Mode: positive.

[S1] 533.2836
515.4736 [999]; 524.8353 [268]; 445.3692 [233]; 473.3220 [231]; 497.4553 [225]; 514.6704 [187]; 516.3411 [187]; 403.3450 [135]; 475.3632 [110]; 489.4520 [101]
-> Unknown. RT 567 s.

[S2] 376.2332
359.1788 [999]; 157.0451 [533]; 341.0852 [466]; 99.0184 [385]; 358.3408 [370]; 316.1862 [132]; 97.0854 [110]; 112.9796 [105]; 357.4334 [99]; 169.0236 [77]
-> No annotation. RT 736 s.

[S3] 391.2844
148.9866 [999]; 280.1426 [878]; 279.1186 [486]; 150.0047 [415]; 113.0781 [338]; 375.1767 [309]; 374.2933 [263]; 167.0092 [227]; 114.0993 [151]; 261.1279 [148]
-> Not annotated. RT 738 s.

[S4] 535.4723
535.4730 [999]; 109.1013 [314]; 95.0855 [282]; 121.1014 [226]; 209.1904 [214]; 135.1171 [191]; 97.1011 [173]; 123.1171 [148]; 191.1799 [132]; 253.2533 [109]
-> The ion is C34H63O4+. Likely class: Glycerolipids. (p = 0.95). RT 824 s.
Assigned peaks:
  95.0855 C7H11+
  97.1011 C7H13+
  109.1013 C8H13+
  121.1014 C9H13+
  123.1171 C9H15+
  135.1171 C10H15+
  191.1799 C14H23+
  209.1904 C14H25O+
  253.2533 C17H33O+
  535.4730 C34H63O4+ (precursor)

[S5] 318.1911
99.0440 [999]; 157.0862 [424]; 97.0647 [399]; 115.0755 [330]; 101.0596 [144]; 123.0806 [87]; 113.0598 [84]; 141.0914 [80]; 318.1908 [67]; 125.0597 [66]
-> Ion C15H28NO6+, likely [M+NH4]+ of C15H24O6; structure open. (p = 0.93). RT 840 s.
Assigned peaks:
  97.0647 C6H9O+
  99.0440 C5H7O2+
  101.0596 C5H9O2+
  113.0598 C6H9O2+
  115.0755 C6H11O2+
  123.0806 C8H11O+
  125.0597 C7H9O2+
  141.0914 C8H13O2+
  157.0862 C8H13O3+
  318.1908 C15H28NO6+ (precursor)

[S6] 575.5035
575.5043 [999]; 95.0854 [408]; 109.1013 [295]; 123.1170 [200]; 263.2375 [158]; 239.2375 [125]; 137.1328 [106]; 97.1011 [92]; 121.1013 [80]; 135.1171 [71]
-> The ion is C37H67O4+. (p = 0.99). RT 911 s.
Assigned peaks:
  95.0854 C7H11+
  97.1011 C7H13+
  109.1013 C8H13+
  121.1013 C9H13+
  123.1170 C9H15+
  135.1171 C10H15+
  137.1328 C10H17+
  239.2375 C16H31O+
  263.2375 C18H31O+
  575.5043 C37H67O4+ (precursor)

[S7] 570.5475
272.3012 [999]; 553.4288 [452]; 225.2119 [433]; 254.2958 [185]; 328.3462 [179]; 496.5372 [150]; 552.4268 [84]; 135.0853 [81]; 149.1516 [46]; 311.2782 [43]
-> Not annotated. RT 934 s.

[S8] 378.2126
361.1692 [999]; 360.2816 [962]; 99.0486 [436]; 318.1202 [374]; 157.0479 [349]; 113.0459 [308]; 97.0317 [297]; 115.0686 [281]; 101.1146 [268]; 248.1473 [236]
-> Not annotated. RT 938 s.

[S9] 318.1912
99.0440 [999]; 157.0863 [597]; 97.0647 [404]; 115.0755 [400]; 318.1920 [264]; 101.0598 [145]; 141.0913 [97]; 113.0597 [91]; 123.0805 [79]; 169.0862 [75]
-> The ion is C15H28NO6+. (p = 0.99). RT 939 s.
Assigned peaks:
  97.0647 C6H9O+
  99.0440 C5H7O2+
  101.0598 C5H9O2+
  113.0597 C6H9O2+
  115.0755 C6H11O2+
  123.0805 C8H11O+
  141.0913 C8H13O2+
  157.0863 C8H13O3+
  169.0862 C9H13O3+
  318.1920 C15H28NO6+ (precursor)

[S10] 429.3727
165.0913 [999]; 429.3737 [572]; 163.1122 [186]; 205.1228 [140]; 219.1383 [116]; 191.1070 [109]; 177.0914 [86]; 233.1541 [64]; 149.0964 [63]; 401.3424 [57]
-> The ion is C29H49O2+. (p = 0.99). RT 953 s.
Assigned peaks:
  149.0964 C10H13O+
  163.1122 C11H15O+
  165.0913 C10H13O2+
  177.0914 C11H13O2+
  191.1070 C12H15O2+
  205.1228 C13H17O2+
  219.1383 C14H19O2+
  233.1541 C15H21O2+
  401.3424 C27H45O2+ loss of C2H4
  429.3737 C29H49O2+ (precursor)

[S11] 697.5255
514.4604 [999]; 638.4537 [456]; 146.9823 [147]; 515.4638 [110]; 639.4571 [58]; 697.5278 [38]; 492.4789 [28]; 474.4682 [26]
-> [M+Na]+ of SM 32:1;O2, C37H75N2O6P. (p = 0.97). RT 956 s.
Assigned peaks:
  146.9823 C2H5NaO4P+
  638.4537 C34H66NNaO6P+ loss of C3H9N
  697.5278 C37H75N2NaO6P+ (precursor)

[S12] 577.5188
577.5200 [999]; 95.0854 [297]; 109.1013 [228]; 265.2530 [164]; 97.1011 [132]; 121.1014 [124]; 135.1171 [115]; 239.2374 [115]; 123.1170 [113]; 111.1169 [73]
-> The ion is C37H69O4+. (p = 1.00). RT 997 s.
Assigned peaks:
  95.0854 C7H11+
  97.1011 C7H13+
  109.1013 C8H13+
  111.1169 C8H15+
  121.1014 C9H13+
  123.1170 C9H15+
  135.1171 C10H15+
  239.2374 C16H31O+
  265.2530 C18H33O+
  577.5200 C37H69O4+ (precursor)

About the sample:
Organism or sample type: Homo sapiens
MS platform: LTQ Velos ETD
Clinical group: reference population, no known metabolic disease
Material: blood plasma
Method: LC-MS/MS lipidomics positive mode
Project: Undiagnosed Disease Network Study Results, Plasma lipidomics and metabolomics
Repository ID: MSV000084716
